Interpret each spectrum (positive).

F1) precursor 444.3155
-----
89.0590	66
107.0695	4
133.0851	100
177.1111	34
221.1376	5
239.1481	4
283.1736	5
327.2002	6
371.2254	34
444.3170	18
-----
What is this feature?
Likely formula C20H42O9 ([M+NH4]+, ion C20H46NO9+). Class: Organooxygen compounds. Elutes at 5.3 min.
Possible structures for C20H42O9 [M+NH4]+ (probability): CC(C)(C)OCCOCCOCCOCCOCCOCCOCCOCCO (0.36) | CCC(C)OCCOCCOCCOCCOCCOCCOCCOCCO (0.06) | something else (0.58)

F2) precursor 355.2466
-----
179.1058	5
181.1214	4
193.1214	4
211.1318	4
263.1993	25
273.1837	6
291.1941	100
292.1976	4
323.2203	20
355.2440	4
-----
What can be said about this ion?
Likely formula C20H34O5 ([M+H]+, ion C20H35O5+). Elutes at 10.0 min.

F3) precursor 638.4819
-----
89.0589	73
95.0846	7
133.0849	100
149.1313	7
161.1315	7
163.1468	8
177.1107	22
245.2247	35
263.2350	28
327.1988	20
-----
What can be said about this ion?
Likely formula C33H64O10 ([M+NH4]+, ion C33H68NO10+). Elutes at 10.3 min.

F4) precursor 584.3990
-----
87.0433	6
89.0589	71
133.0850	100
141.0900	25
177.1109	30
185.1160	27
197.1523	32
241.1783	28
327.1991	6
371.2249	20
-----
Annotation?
Likely formula C28H54O11 ([M+NH4]+, ion C28H58NO11+). Elutes at 7.6 min.

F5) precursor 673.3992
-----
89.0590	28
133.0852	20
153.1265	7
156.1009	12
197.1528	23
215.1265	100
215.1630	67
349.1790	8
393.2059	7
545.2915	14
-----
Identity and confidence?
Composition C31H61O15+; not identified further. Another ion of the same compound would help confirm this. Elutes at 6.8 min.

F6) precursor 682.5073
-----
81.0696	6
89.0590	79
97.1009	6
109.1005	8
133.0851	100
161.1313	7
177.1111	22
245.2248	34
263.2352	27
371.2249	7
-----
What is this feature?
Likely formula C35H68O11 ([M+NH4]+, ion C35H72NO11+). Elutes at 10.3 min.

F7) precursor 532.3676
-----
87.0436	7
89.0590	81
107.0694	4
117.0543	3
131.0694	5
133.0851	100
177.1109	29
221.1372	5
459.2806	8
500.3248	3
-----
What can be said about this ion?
Likely formula C24H50O11 ([M+NH4]+, ion C24H54NO11+). Class: Organooxygen compounds. Elutes at 5.6 min.
Possible structures for C24H50O11 [M+NH4]+ (probability): CC(CO)OCC(C)OCC(C)OCC(C)OCCOCCOCCOCCOCCOCCO (in silico) (0.08) | CCCCOCCOCCOCCOCCOCCOCCOCCOCCOCCOCCO (0.08) | CCC(C)OCCOCCOCCOCCOCCOCCOCCOCCOCCOCCO (0.04) | something else (0.80)

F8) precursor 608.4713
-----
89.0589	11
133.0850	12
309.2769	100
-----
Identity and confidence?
Likely formula C32H62O9 ([M+NH4]+, ion C32H66NO9+). Class: Fatty Acyls. Elutes at 10.9 min.
Possible structures for C32H62O9 [M+NH4]+ (probability): CCCCCCCCC=CCCCCCCCC(=O)OCCOCCOCCOCCOCCOCCOCCO (in silico) (0.21) | something else (0.79)

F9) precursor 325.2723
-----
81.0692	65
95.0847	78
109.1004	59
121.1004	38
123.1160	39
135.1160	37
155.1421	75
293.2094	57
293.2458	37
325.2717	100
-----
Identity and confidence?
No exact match. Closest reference: FA 18:3 ethyl ester ([M+H]+ 307.2632), shifted by +18.0106 (+H2O). Ion formula C20H37O3+. The formula is firmer than the structure. Elutes at 9.9 min.

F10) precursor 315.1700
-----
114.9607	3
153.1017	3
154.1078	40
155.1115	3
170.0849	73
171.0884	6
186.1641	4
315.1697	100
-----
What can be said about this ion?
No confident match or formula. Elutes at 9.3 min.

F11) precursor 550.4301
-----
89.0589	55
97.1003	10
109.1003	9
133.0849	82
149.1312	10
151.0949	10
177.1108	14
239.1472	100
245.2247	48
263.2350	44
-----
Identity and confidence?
Likely formula C29H56O8 ([M+NH4]+, ion C29H60NO8+). Elutes at 10.3 min.

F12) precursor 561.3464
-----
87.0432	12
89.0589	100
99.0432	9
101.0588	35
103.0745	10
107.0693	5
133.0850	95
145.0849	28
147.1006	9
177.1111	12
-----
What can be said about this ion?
Composition C25H53O13+; not identified further. Class: Organooxygen compounds. Elutes at 4.2 min.

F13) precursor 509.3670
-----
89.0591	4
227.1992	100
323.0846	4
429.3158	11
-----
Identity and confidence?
Likely formula C26H52O9 ([M+H]+, ion C26H53O9+). Elutes at 9.8 min.
Possible structures for C26H52O9 [M+H]+ (probability): CCCCCCCCCCCC(=O)OCCOCCOCCOCCOCCOCCOCCO (0.46) | something else (0.54)

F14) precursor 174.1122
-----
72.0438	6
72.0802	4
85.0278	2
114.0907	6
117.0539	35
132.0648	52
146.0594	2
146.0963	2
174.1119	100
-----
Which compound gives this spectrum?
Main product ions: 132.0648 C5H10NO3+, 117.0539 C5H9O3+, 114.0907 C6H12NO+, 72.0438 C3H6NO+. Likely formula C8H15NO3 ([M+H]+, ion C8H16NO3+). Elutes at 1.6 min.
Possible structures for C8H15NO3 [M+H]+ (probability): methyl 2-propan-2-yl-1,2-oxazolidine-5-carboxylate, COC(=O)C1CCN(C(C)C)O1 (0.17) | something else (0.83)

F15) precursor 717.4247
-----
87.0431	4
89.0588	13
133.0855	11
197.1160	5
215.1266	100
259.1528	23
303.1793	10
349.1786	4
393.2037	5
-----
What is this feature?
Peaks explained: 259.1528 C13H23O5+, 215.1266 C11H19O4+. Likely formula C33H64O16 ([M+H]+, ion C33H65O16+). Elutes at 6.2 min.
Possible structures for C33H64O16 [M+H]+ (probability): O=C(O)CCCCCCCC(=O)OCCOCCOCCOCCOCCOCCOCCOCCOCCOCCOCCOCCO (in silico) (0.09) | O=C(CCCCCCCC(=O)OCCOCCOCCOCCOCCOCCO)OCCOCCOCCOCCOCCOCCO (in silico) (0.03) | something else (0.88)

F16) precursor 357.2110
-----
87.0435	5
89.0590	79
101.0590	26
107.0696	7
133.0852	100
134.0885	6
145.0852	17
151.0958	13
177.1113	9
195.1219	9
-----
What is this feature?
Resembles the [M+H]+ spectrum of Nonaethylene glycol (OCCOCCOCCOCCOCCOCCOCCOCCOCCO, m/z 415.2538); the precursor differs by -C3H6O. Likely C15H32O9, observed as [M+H]+. The scaffold is a hypothesis. Elutes at 2.7 min.

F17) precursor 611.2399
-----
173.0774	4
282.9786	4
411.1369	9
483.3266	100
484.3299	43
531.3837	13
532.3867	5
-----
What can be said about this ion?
Unassigned. Elutes at 10.0 min.

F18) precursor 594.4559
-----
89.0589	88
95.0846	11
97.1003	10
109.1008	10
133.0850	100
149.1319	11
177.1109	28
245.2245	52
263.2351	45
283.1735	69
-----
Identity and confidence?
Main product ions: 283.1735 C12H27O7+, 245.2245 C18H29+. Likely formula C31H60O9 ([M+NH4]+, ion C31H64NO9+). Elutes at 10.3 min.

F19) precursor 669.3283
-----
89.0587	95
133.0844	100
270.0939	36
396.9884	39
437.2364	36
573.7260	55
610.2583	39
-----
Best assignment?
Likely formula C28H54O16 ([M+Na]+, ion C28H54NaO16+). Class: Carboxylic acids and derivatives. Another ion of the same compound would help confirm this. Elutes at 5.5 min.

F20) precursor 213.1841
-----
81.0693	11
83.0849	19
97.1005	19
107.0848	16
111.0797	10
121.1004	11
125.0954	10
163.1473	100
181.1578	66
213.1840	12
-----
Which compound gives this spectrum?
Level 3: related to FA 14:1 methyl ester, with -C2H4 (-28.0313 Da). So [M+H]+ of C13H24O2. Likely change: C2H4 fewer (chain two carbons shorter). Treat the relationship as a lead only. Elutes at 8.7 min.

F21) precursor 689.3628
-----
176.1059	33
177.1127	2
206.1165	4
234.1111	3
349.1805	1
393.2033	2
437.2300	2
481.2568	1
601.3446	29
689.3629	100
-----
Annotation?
Unassigned. Elutes at 5.5 min.

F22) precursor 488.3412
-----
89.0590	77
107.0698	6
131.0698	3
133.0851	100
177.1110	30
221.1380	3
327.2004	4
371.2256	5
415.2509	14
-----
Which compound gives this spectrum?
Likely formula C22H46O10 ([M+NH4]+, ion C22H50NO10+). Elutes at 5.5 min.
Possible structures for C22H46O10 [M+NH4]+ (probability): CCCCC(O)COCCOCCOCCOCCOCCOCCOCCOCCO (0.17) | CC(C)CC(O)COCCOCCOCCOCCOCCOCCOCCOCCO (0.04) | CCC(C)C(O)COCCOCCOCCOCCOCCOCCOCCOCCO (0.04) | CCCCOCCOCCOCCOCCOCCOCCOCCOCCOCCO (0.04) | something else (0.71)

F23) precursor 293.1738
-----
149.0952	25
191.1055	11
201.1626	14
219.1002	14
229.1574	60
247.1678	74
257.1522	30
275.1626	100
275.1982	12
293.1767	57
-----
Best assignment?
Assigned ions: 275.1626 C17H23O3+, 247.1678 C16H23O2+. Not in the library, but it fragments like a known compound (CC(C(=O)O)=C1CCC2(C)CCC(O)C(C)C2C1=O) offset by +26.0157 = +C2H2. That gives C17H24O4 ([M+H]+). The formula is firmer than the structure. Elutes at 9.0 min.

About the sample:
Source given for the study: environmental samples
MS platform: LTQ Orbitrap Elite
Material: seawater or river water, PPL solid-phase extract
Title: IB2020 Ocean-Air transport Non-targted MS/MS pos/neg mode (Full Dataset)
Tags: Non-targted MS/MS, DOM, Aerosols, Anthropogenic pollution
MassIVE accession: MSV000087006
